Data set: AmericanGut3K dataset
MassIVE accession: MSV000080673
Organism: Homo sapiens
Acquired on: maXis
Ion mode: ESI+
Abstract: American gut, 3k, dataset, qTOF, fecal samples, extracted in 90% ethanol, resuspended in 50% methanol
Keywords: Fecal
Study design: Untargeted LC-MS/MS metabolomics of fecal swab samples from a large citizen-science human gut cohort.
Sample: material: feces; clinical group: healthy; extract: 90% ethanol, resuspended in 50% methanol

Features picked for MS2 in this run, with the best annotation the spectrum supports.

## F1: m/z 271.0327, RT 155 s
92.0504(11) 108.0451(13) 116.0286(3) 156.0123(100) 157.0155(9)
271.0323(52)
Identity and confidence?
Neutral formula C9H10N4O2S2 ([M+H]+); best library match sulfamethizole, SMILES Cc1nnc(NS(=O)(=O)c2ccc(N)cc2)s1. Regioisomers cannot be ruled out by MS2. Compound class: Benzenoids / Benzene and substituted derivatives.
Peak assignments: 108.0451 C6H6NO+; 271.0323 C9H11N4O2S2+ precursor

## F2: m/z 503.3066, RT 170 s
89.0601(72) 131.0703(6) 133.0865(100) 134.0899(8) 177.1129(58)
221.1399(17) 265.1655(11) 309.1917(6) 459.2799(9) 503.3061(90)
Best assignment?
[M+H]+, C22H46O12, O(CCO)CCOCCOCCOCCOCCOCCOCCOCCOCCOCCO, undecaethylene glycol [level 2].
Peak assignments: 89.0601 C4H9O2+; 131.0703 C6H11O3+; 265.1655 C12H25O6+; 503.3061 C22H47O12+ precursor

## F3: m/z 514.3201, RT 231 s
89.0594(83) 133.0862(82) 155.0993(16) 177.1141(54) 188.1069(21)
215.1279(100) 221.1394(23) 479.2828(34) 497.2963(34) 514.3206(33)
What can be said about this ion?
The ion is C23H48NO11+. (p = 0.95).
Peak assignments: 89.0594 C4H9O2+; 177.1141 C11H15NO+•; 188.1069 C12H14NO+; 215.1279 C11H19O4+; 221.1394 C13H19NO2+•; 479.2828 C23H43O10+ loss of H2O + NH3; 497.2963 C23H45O11+ loss of NH3; 514.3206 C23H48NO11+ precursor

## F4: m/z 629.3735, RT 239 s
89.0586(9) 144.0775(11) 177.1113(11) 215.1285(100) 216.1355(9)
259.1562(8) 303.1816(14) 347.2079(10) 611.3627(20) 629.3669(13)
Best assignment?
C29H57O14+; most likely C29H56O14 as [M+H]+. No structure assigned. (p = 0.93).
Structure candidates for C29H56O14 [M+H]+, most likely first: O=C(O)CCCCCCCC(=O)OCCOCCOCCOCCOCCOCCOCCOCCOCCOCCO (in silico) 0.20; none of these 0.80
Peak assignments: 89.0586 C4H9O2+; 177.1113 C8H17O4+; 215.1285 C11H19O4+; 347.2079 C17H31O7+; 611.3627 C29H55O13+ loss of H2O; 629.3669 C29H57O14+ precursor

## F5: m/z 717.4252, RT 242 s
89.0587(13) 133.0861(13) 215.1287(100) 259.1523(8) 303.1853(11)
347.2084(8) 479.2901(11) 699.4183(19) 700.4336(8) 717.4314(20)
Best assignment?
C33H65O16+; most likely C33H64O16 as [M+H]+. No structure assigned. (p = 0.92).
Structure candidates for C33H64O16 [M+H]+, most likely first: O=C(O)CCCCCCCC(=O)OCCOCCOCCOCCOCCOCCOCCOCCOCCOCCOCCOCCO (in silico) 0.21; none of these 0.79
Peak assignments: 89.0587 C4H9O2+; 215.1287 C11H19O4+; 259.1523 C13H23O5+; 699.4183 C33H63O15+ loss of H2O; 717.4314 C33H65O16+ precursor

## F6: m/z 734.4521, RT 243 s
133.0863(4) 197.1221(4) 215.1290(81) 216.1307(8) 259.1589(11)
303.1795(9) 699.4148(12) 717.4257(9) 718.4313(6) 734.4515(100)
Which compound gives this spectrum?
The ion is C33H68NO16+. (p = 0.95).
Peak assignments: 215.1290 C14H17NO+•; 303.1795 C15H27O6+; 699.4148 C33H63O15+ loss of H2O + NH3; 717.4257 C33H65O16+ loss of NH3; 734.4515 C33H68NO16+ precursor

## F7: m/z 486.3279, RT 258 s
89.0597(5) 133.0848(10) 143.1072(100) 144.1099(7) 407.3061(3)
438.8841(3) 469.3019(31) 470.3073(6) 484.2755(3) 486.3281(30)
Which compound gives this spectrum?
C22H48NO10+; most likely C22H44O10 as [M+NH4]+. No structure assigned. (p = 0.96).
Structure candidates for C22H44O10 [M+NH4]+, most likely first: CCCCCC(=O)OCCOCCOCCOCCOCCOCCOCCOCCO 0.45; none of these 0.55
Peak assignments: 89.0597 C4H9O2+; 143.1072 C8H15O2+; 469.3019 C22H45O10+ loss of NH3; 486.3281 C22H48NO10+ precursor

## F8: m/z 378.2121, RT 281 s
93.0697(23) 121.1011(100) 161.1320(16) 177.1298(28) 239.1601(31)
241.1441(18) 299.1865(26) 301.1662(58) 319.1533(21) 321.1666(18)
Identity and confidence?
C17H32NO8+; most likely C17H28O8 as [M+NH4]+. No structure assigned. (p = 0.91).
Structure candidates for C17H28O8 [M+NH4]+, most likely first: [5-acetyloxy-3,3-bis(2-acetyloxyethyl)pentyl] acetate, CC(=O)OCCC(CCOC(C)=O)(CCOC(C)=O)CCOC(C)=O 0.14; 4,6,8-triacetyloxynonan-2-yl acetate, CC(=O)OC(C)CC(CC(CC(C)OC(C)=O)OC(C)=O)OC(C)=O 0.11; [(2R,3R,4R,5S)-3,4,5-triacetyloxynonan-2-yl] acetate, CCCCC(OC(C)=O)C(OC(C)=O)C(OC(C)=O)C(C)OC(C)=O 0.06; CC(=O)OCC(CCCCCC(COC(C)=O)OC(C)=O)OC(C)=O (in silico) 0.03; none of these 0.66
Peak assignments: 93.0697 C7H9+; 121.1011 C9H13+; 161.1320 C12H17+; 241.1441 C13H21O4+; 299.1865 C16H27O5+ loss of CH5NO3

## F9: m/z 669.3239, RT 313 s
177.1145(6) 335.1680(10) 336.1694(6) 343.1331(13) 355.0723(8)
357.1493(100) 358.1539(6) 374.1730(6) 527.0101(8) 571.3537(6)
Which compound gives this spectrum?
Unknown.

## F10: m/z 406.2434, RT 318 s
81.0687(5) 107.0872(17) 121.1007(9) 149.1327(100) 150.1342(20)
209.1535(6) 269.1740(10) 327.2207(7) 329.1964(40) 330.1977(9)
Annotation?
C19H36NO8+; most likely C19H32O8 as [M+NH4]+. No structure assigned. Class: Carboxylic acids and derivatives. (p = 0.96).
Peak assignments: 81.0687 C6H9+; 121.1007 C9H13+; 149.1327 C11H17+; 209.1535 C13H21O2+; 269.1740 C15H25O4+; 329.1964 C17H29O6+ loss of C2H7NO2

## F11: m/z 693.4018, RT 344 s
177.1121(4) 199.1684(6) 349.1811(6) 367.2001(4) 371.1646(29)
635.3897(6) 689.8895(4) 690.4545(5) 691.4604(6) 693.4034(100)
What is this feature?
Level 4: C40H49FN8O2 | [M+H]+.
Peak assignments: 199.1684 C12H23O2+; 349.1811 C21H22FN4+; 371.1646 C23H20FN4+; 635.3897 C38H49N7O2+•; 693.4034 C40H50FN8O2+ precursor

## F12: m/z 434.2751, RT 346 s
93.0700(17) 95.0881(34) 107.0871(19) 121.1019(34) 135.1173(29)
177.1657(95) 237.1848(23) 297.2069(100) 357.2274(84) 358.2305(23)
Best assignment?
C21H40NO8+; most likely C21H36O8 as [M+NH4]+. No structure assigned. Class: Carboxylic acids and derivatives. (p = 0.96).
Structure candidates for C21H36O8 [M+NH4]+, most likely first: [7-acetyloxy-4,4-bis(3-acetyloxypropyl)heptyl] acetate, CC(=O)OCCCC(CCCOC(C)=O)(CCCOC(C)=O)CCCOC(C)=O 0.07; [(2S,3S,4R)-2,3,4-triacetyloxytridecyl] acetate, CCCCCCCCCC(OC(C)=O)C(OC(C)=O)C(COC(C)=O)OC(C)=O 0.05; none of these 0.88
Peak assignments: 93.0700 C7H9+; 121.1019 C9H13+; 135.1173 C10H15+; 237.1848 C15H25O2+; 297.2069 C17H29O4+; 357.2274 C19H33O6+ loss of C2H7NO2

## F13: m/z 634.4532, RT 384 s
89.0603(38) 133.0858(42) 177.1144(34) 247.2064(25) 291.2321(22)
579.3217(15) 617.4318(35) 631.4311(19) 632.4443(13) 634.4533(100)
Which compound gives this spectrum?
The ion is C33H64NO10+. (p = 0.98).
Peak assignments: 89.0603 C4H9O2+; 177.1144 C11H15NO+•; 247.2064 C17H27O+; 291.2321 C19H31O2+; 634.4533 C33H64NO10+ precursor

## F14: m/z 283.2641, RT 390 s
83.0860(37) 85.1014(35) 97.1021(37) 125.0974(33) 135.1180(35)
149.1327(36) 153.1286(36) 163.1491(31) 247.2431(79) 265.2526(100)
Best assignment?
The ion is C18H35O2+. (p = 1.00).
Peak assignments: 83.0860 C6H11+; 85.1014 C6H13+; 149.1327 C11H17+; 247.2431 C18H31+ loss of 2 H2O; 265.2526 C18H33O+ loss of H2O
